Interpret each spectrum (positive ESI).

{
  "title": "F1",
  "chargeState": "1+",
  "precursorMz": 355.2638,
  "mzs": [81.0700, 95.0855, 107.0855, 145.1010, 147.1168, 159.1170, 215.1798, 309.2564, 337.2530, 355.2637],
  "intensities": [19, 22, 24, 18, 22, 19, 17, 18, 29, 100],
  "annotation": ["C6H9+", "C7H11+", "C8H11+", "C11H13+", "C11H15+", "C12H15+", "C16H23+", "C23H33+ (loss of CH2O2)", "C24H33O+ (loss of H2O)", "C24H35O2+ (precursor)"]
}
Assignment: The ion is C24H35O2+. Likely class: Steroids and steroid derivatives. Confidence 1.00. Observed at 5.2 min.

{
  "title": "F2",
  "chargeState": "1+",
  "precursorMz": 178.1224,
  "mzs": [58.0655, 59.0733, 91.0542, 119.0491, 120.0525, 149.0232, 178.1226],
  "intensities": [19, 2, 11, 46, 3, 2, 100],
  "annotation": ["C3H8N+", "", "C7H7+ (loss of C4H9NO)", "C8H7O+ (loss of C3H9N)", "", "", "C11H16NO+ (precursor)"]
}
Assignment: The ion is C11H16NO+. Likely class: Benzene and substituted derivatives. Confidence 1.00. Observed at 5.2 min.
Candidates for C11H16NO [M]+, with the chance of each: (3-formylphenyl)methyl-trimethylazanium, C[N+](C)(C)Cc1cccc(C=O)c1 (0.34); (2-formylphenyl)methyl-trimethylazanium, C[N+](C)(C)Cc1ccccc1C=O (0.27); trimethyl(phenacyl)azanium, C[N+](C)(C)CC(=O)c1ccccc1 (0.16); (4-formylphenyl)methyl-trimethylazanium, C[N+](C)(C)Cc1ccc(C=O)cc1 (0.04); something else (0.19)

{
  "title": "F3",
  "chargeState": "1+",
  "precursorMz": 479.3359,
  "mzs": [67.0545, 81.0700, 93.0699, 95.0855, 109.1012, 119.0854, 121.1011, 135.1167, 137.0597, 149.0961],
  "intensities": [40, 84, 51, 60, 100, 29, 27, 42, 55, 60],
  "annotation": ["C5H7+", "C6H9+", "C7H9+", "C7H11+", "C8H13+", "C9H11+", "C9H13+", "C10H15+", "C8H9O2+", "C10H13O+"]
}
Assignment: Likely formula C28H46O6 ([M+H]+, ion C28H47O6+). Confidence 0.83. Observed at 5.3 min.

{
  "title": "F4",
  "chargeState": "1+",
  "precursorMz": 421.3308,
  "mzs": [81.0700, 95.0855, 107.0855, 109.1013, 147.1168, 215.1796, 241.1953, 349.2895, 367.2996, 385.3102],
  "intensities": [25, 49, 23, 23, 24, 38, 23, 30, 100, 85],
  "annotation": ["C6H9+", "C7H11+", "C8H11+", "C8H13+", "C11H15+", "C16H23+", "", "C26H37+ (loss of H8O4)", "C26H39O+ (loss of 3 H2O)", "C26H41O2+ (loss of 2 H2O)"]
}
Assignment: The ion is C26H45O4+. Likely class: Steroids and steroid derivatives. Confidence 1.00. Observed at 5.3 min.

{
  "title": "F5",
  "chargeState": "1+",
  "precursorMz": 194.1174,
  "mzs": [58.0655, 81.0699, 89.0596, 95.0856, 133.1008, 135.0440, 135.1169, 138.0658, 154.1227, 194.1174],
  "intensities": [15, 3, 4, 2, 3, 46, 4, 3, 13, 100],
  "annotation": ["C3H8N+", "C6H9+", "", "C7H11+ (loss of C4H5NO2)", "C10H13+ (loss of CH3NO2)", "C8H7O2+ (loss of C3H9N)", "C10H15+ (loss of CHNO2)", "", "", "C11H16NO2+ (precursor)"]
}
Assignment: The ion is C11H16NO2+. Confidence 1.00. Observed at 5.3 min.
Candidates for C11H16NO2 [M]+, with the chance of each: (4-carboxyphenyl)methyl-trimethylazanium, C[N+](C)(C)Cc1ccc(C(=O)O)cc1 (0.30); something else (0.70)

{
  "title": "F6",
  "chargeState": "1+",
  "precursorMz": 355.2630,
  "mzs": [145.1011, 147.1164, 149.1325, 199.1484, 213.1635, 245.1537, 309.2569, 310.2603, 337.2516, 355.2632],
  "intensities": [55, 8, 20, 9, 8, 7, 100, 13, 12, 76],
  "annotation": ["C11H13+", "C11H15+", "C11H17+", "C15H19+", "C16H21+", "C16H21O2+", "C23H33+ (loss of CH2O2)", "", "C24H33O+ (loss of H2O)", "C24H35O2+ (precursor)"]
}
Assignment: The ion is C24H35O2+. Likely class: Steroids and steroid derivatives. Confidence 1.00. Observed at 5.5 min.

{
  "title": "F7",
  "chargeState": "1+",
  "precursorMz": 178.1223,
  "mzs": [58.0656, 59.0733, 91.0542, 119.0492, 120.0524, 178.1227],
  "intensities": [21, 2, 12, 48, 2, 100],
  "annotation": ["C3H8N+", "", "C7H7+ (loss of C4H9NO)", "C8H7O+ (loss of C3H9N)", "", "C11H16NO+ (precursor)"]
}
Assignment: The ion is C11H16NO+. Likely class: Benzene and substituted derivatives. Confidence 1.00. Observed at 5.5 min.
Candidates for C11H16NO [M]+, with the chance of each: (3-formylphenyl)methyl-trimethylazanium, C[N+](C)(C)Cc1cccc(C=O)c1 (0.34); (2-formylphenyl)methyl-trimethylazanium, C[N+](C)(C)Cc1ccccc1C=O (0.27); trimethyl(phenacyl)azanium, C[N+](C)(C)CC(=O)c1ccccc1 (0.16); (4-formylphenyl)methyl-trimethylazanium, C[N+](C)(C)Cc1ccc(C=O)cc1 (0.04); something else (0.19)

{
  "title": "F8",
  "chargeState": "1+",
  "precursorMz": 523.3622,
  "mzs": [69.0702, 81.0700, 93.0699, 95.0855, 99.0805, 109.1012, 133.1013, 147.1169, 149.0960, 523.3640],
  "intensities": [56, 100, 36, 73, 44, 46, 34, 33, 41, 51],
  "annotation": ["C5H9+", "C6H9+", "C7H9+", "C7H11+", "", "C8H13+", "C10H13+", "C11H15+", "C10H13O+", "C30H51O7+ (precursor)"]
}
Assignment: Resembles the [M+H]+ spectrum of 2alpha,3beta,12alpha,21,24(R),25-Hexahydroxylanost-8-ene (CC(C)(O)C(O)CCC(CO)C1CCC2(C)C3=C(CC(O)C12C)C1(C)CC(O)C(O)C(C)(C)C1CC3, m/z 509.3837); the precursor differs by +O -H2. So [M+H]+ of C30H50O7. The scaffold is a hypothesis. Observed at 5.6 min.

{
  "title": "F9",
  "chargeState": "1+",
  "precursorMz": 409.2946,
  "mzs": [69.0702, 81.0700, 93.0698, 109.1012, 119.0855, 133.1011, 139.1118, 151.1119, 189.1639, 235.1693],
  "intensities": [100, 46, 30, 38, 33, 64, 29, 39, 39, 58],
  "annotation": ["C5H9+", "C6H9+", "C7H9+", "C8H13+", "C9H11+", "C10H13+", "C9H15O+", "C10H15O+", "C14H21+", "C15H23O2+"]
}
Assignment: Tentative composition C24H41O5+. Confidence 0.59. Observed at 5.6 min.

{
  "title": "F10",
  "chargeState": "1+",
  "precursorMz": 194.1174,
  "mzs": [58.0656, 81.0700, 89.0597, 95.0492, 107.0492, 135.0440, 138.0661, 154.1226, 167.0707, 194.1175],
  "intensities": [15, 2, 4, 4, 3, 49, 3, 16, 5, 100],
  "annotation": ["C3H8N+", "C6H9+", "", "C6H7O+ (loss of C5H9NO)", "C7H7O+ (loss of C4H9NO)", "C8H7O2+ (loss of C3H9N)", "", "", "", "C11H16NO2+ (precursor)"]
}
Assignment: The ion is C11H16NO2+. Confidence 1.00. Observed at 5.6 min.
Candidates for C11H16NO2 [M]+, with the chance of each: (4-carboxyphenyl)methyl-trimethylazanium, C[N+](C)(C)Cc1ccc(C(=O)O)cc1 (0.30); something else (0.70)

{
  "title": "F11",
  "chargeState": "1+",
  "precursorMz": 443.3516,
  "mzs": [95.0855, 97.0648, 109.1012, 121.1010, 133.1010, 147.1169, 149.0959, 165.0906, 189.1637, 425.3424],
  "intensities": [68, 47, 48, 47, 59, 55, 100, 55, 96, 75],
  "annotation": ["C7H11+", "C6H9O+", "C8H13+", "C9H13+", "C10H13+", "C11H15+", "C10H13O+", "", "C14H21+", "C29H45O2+ (loss of H2O)"]
}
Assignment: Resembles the [M+H]+ spectrum of 22-Hydoxy-2-hopen-1-one (CC(C)(O)C1CCC2(C)C1CCC1(C)C2CCC2C3(C)C(=O)C=CC(C)(C)C3CCC21C, m/z 441.3727); the precursor differs by +O -CH2. Formula C29H46O3, [M+H]+. The formula is firmer than the structure. Observed at 5.7 min.

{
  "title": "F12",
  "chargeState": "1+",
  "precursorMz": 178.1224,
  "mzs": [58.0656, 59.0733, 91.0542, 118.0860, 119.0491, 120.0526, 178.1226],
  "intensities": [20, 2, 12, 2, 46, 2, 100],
  "annotation": ["C3H8N+", "", "C7H7+ (loss of C4H9NO)", "", "C8H7O+ (loss of C3H9N)", "", "C11H16NO+ (precursor)"]
}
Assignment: The ion is C11H16NO+. Likely class: Benzene and substituted derivatives. Confidence 1.00. Observed at 5.8 min.
Candidates for C11H16NO [M]+, with the chance of each: (3-formylphenyl)methyl-trimethylazanium, C[N+](C)(C)Cc1cccc(C=O)c1 (0.34); (2-formylphenyl)methyl-trimethylazanium, C[N+](C)(C)Cc1ccccc1C=O (0.27); trimethyl(phenacyl)azanium, C[N+](C)(C)CC(=O)c1ccccc1 (0.16); (4-formylphenyl)methyl-trimethylazanium, C[N+](C)(C)Cc1ccc(C=O)cc1 (0.04); something else (0.19)

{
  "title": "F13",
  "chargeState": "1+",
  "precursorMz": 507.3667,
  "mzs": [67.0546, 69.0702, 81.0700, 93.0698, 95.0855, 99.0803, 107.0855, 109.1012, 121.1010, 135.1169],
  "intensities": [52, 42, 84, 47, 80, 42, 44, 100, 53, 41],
  "annotation": ["C5H7+", "C5H9+", "C6H9+", "C7H9+", "C7H11+", "C6H11O+", "C8H11+", "C8H13+", "C9H13+", "C10H15+"]
}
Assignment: The ion is C30H51O6+. Confidence 1.00. Observed at 5.8 min.

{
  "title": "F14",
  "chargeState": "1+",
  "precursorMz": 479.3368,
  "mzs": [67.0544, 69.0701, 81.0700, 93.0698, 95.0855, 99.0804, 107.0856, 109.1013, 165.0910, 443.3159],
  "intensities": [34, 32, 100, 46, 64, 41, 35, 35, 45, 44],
  "annotation": ["C5H7+", "C5H9+", "C6H9+", "C7H9+", "C7H11+", "C6H11O+", "C8H11+", "C8H13+", "C10H13O2+", "C28H43O4+ (loss of 2 H2O)"]
}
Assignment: The ion is C28H47O6+. Confidence 0.94. Observed at 5.8 min.

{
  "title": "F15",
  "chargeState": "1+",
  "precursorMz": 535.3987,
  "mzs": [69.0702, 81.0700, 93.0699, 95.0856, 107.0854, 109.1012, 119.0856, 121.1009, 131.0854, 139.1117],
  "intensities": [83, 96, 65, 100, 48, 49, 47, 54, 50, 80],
  "annotation": ["C5H9+", "C6H9+", "C7H9+", "C7H11+", "C8H11+", "C8H13+", "C9H11+", "C9H13+", "C10H11+", "C9H15O+"]
}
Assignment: Likely formula C32H54O6 ([M+H]+, ion C32H55O6+). Confidence 0.71. Observed at 5.8 min.
Candidates for C32H54O6 [M+H]+, with the chance of each: C=CC=CC(C)C1OC(=O)CCC=CC(C)C(O)CC(O)C=CC(C)C(O)C(C)CC(C)CCC(O)C1C (0.21); C=CC=CC(C)C(O)C(C)C1CCC(C)CC(C)C(O)C(C)C=CC(O)CC(O)C(C)C=CCCC(=O)O1 (0.03); something else (0.76)

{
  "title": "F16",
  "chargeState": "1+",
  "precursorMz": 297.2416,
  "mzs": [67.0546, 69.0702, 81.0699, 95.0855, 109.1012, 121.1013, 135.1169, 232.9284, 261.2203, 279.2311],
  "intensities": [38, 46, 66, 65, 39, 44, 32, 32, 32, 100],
  "annotation": ["C5H7+", "C5H9+", "C6H9+", "C7H11+", "C8H13+", "C9H13+", "C10H15+", "", "C18H29O+ (loss of 2 H2O)", "C18H31O2+ (loss of H2O)"]
}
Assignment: The ion is C18H33O3+. Confidence 1.00. Observed at 5.9 min.

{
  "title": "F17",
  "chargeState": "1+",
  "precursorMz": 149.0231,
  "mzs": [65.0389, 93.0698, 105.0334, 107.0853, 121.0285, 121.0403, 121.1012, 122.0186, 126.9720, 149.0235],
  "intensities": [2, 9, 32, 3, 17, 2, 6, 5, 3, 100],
  "annotation": ["C5H5+ (loss of C3O3)", "", "C7H5O+ (loss of CO2)", "", "C7H5O2+ (loss of CO)", "", "", "", "", "C8H5O3+ (precursor)"]
}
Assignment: The ion is C8H5O3+. Possibly formed in the source. Confidence 0.99. Observed at 5.9 min.

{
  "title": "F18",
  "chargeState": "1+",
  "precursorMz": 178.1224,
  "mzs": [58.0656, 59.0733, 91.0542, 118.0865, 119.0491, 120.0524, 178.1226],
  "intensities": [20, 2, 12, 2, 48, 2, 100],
  "annotation": ["C3H8N+", "", "C7H7+ (loss of C4H9NO)", "", "C8H7O+ (loss of C3H9N)", "", "C11H16NO+ (precursor)"]
}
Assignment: The ion is C11H16NO+. Likely class: Benzene and substituted derivatives. Confidence 1.00. Observed at 6.0 min.
Candidates for C11H16NO [M]+, with the chance of each: (3-formylphenyl)methyl-trimethylazanium, C[N+](C)(C)Cc1cccc(C=O)c1 (0.34); (2-formylphenyl)methyl-trimethylazanium, C[N+](C)(C)Cc1ccccc1C=O (0.27); trimethyl(phenacyl)azanium, C[N+](C)(C)CC(=O)c1ccccc1 (0.16); (4-formylphenyl)methyl-trimethylazanium, C[N+](C)(C)Cc1ccc(C=O)cc1 (0.04); something else (0.19)

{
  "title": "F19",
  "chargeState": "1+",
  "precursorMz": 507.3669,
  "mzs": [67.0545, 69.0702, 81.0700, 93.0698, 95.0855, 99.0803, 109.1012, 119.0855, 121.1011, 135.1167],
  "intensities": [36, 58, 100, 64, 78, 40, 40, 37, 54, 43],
  "annotation": ["C5H7+", "C5H9+", "C6H9+", "C7H9+", "C7H11+", "", "C8H13+", "C9H11+", "C9H13+", "C10H15+"]
}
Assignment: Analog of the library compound (CC(C(O)C=CC(C)(C)O)C1CCC2(C)C3C(=O)C=C4C(CCC(O)C4(C)C)C3(C)CCC12C); mass difference +34.0055, +H2O2. So [M+H]+ of C30H50O6. Probably two hydroxyls across a double bond; the site is not known. Treat the relationship as a lead only. Observed at 6.0 min.

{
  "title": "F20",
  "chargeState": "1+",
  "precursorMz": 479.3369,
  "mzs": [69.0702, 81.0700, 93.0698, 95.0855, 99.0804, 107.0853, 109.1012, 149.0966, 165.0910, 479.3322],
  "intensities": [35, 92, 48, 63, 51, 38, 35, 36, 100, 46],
  "annotation": ["C5H9+", "C6H9+", "C7H9+", "C7H11+", "C6H11O+", "C8H11+", "C8H13+", "C10H13O+", "C10H13O2+", "C28H47O6+ (precursor)"]
}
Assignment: The ion is C28H47O6+. Confidence 0.94. Observed at 6.1 min.

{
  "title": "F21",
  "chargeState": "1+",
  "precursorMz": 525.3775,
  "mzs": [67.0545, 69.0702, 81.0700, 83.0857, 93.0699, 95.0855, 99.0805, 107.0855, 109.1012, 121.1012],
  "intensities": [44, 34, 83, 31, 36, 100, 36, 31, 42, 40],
  "annotation": ["C5H7+", "C5H9+", "C6H9+", "C6H11+", "C7H9+", "C7H11+", "C6H11O+", "C8H11+", "C8H13+", "C9H13+"]
}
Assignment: Tentative composition C30H53O7+. Confidence 0.74. Observed at 6.1 min.
Candidates for C30H52O7 [M+H]+, with the chance of each: Cubensic acid, CCC(C)CC(C=C(C)C(O)C(C)C=CC(O)C(C)C=CC(O)C(C)C=C(C)C(O)C(C)C(=O)O)CO (0.10); something else (0.90)

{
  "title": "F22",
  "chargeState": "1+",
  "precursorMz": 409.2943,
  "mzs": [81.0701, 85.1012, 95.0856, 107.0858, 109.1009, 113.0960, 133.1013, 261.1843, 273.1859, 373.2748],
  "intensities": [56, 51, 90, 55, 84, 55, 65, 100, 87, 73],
  "annotation": ["C6H9+", "C6H13+", "C7H11+", "C8H11+", "C8H13+", "C7H13O+", "C10H13+", "C17H25O2+", "", "C24H37O3+ (loss of 2 H2O)"]
}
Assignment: The ion is C24H41O5+. Confidence 0.99. Observed at 6.1 min.

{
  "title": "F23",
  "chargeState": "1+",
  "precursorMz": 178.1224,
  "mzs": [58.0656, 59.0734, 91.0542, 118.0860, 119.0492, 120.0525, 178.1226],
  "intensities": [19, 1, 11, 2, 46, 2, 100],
  "annotation": ["C3H8N+", "", "C7H7+ (loss of C4H9NO)", "", "C8H7O+ (loss of C3H9N)", "", "C11H16NO+ (precursor)"]
}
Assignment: The ion is C11H16NO+. Likely class: Benzene and substituted derivatives. Confidence 1.00. Observed at 6.3 min.
Candidates for C11H16NO [M]+, with the chance of each: (3-formylphenyl)methyl-trimethylazanium, C[N+](C)(C)Cc1cccc(C=O)c1 (0.34); (2-formylphenyl)methyl-trimethylazanium, C[N+](C)(C)Cc1ccccc1C=O (0.27); trimethyl(phenacyl)azanium, C[N+](C)(C)CC(=O)c1ccccc1 (0.16); (4-formylphenyl)methyl-trimethylazanium, C[N+](C)(C)Cc1ccc(C=O)cc1 (0.04); something else (0.19)

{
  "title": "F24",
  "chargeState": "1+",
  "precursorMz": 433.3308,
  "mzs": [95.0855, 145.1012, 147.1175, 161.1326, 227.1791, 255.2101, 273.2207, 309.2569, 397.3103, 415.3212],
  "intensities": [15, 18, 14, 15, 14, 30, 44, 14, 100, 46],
  "annotation": ["C7H11+", "C11H13+", "C11H15+", "C12H17+", "C17H23+", "C19H27+", "C19H29O+", "", "C27H41O2+ (loss of 2 H2O)", "C27H43O3+ (loss of H2O)"]
}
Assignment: The ion is C27H45O4+. Likely class: Steroids and steroid derivatives. Confidence 1.00. Observed at 6.4 min.

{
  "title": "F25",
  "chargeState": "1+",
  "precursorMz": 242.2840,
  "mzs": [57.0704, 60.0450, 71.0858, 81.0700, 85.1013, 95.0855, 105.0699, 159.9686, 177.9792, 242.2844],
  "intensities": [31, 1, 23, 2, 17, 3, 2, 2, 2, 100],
  "annotation": ["C4H9+", "", "C5H11+", "", "C6H13+", "", "", "", "", "C16H36N+ (precursor)"]
}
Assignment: The ion is C16H36N+. Likely class: Organonitrogen compounds. Confidence 1.00. Observed at 6.5 min.

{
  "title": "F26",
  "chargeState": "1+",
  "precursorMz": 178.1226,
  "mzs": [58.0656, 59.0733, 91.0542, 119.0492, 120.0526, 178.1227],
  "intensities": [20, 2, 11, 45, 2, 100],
  "annotation": ["C3H8N+", "", "C7H7+ (loss of C4H9NO)", "C8H7O+ (loss of C3H9N)", "", "C11H16NO+ (precursor)"]
}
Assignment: The ion is C11H16NO+. Likely class: Benzene and substituted derivatives. Confidence 1.00. Observed at 6.6 min.
Candidates for C11H16NO [M]+, with the chance of each: (3-formylphenyl)methyl-trimethylazanium, C[N+](C)(C)Cc1cccc(C=O)c1 (0.34); (2-formylphenyl)methyl-trimethylazanium, C[N+](C)(C)Cc1ccccc1C=O (0.27); trimethyl(phenacyl)azanium, C[N+](C)(C)CC(=O)c1ccccc1 (0.16); (4-formylphenyl)methyl-trimethylazanium, C[N+](C)(C)Cc1ccc(C=O)cc1 (0.04); something else (0.19)

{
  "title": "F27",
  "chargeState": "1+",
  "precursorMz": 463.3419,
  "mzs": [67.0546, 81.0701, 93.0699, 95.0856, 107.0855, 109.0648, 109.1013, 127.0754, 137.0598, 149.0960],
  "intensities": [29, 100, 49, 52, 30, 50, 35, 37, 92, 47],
  "annotation": ["C5H7+", "C6H9+", "C7H9+", "C7H11+", "C8H11+", "C7H9O+", "C8H13+", "C7H11O2+", "C8H9O2+", "C10H13O+"]
}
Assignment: The ion is C28H47O5+. Confidence 0.95. Observed at 6.6 min.

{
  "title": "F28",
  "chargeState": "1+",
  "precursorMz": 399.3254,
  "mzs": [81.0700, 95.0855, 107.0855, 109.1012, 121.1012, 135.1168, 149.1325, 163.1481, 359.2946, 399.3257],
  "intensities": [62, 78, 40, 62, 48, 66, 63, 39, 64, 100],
  "annotation": ["C6H9+", "C7H11+", "C8H11+", "C8H13+", "C9H13+", "C10H15+", "C11H17+", "C12H19+", "C24H39O2+ (loss of C3H4)", "C27H43O2+ (precursor)"]
}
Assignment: The ion is C27H43O2+. Likely class: Steroids and steroid derivatives. Possibly formed in the source. Confidence 1.00. Observed at 6.7 min.

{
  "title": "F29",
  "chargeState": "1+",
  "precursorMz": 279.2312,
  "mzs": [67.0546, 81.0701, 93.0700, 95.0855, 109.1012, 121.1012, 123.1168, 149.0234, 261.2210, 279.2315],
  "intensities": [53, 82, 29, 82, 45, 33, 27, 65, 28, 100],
  "annotation": ["C5H7+", "C6H9+", "C7H9+", "C7H11+", "C8H13+", "C9H13+", "C9H15+", "", "C18H29O+ (loss of H2O)", "C18H31O2+ (precursor)"]
}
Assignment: The ion is C18H31O2+. Likely class: Fatty Acyls. Confidence 1.00. Observed at 6.7 min.

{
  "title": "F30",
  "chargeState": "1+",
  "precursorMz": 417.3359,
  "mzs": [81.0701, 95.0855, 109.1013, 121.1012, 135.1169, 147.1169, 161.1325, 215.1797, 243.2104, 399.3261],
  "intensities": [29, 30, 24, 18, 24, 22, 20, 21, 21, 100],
  "annotation": ["C6H9+", "C7H11+", "C8H13+", "C9H13+", "C10H15+", "C11H15+", "C12H17+", "C16H23+", "C18H27+", "C27H43O2+ (loss of H2O)"]
}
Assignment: The ion is C27H45O3+. Likely class: Steroids and steroid derivatives. Confidence 1.00. Observed at 6.7 min.

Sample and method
Organism: Homo sapiens
Mass spectrometer: Q Exactive
Preparation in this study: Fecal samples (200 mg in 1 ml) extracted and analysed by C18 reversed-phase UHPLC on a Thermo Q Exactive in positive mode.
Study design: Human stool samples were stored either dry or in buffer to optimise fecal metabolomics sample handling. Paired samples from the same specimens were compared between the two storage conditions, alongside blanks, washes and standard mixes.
Run details: treatment: stored dry (no buffer); material: stool; method: C18 RP UHPLC positive, Q Exactive
Study: Neurogerm Core buffer-stored samples.
MassIVE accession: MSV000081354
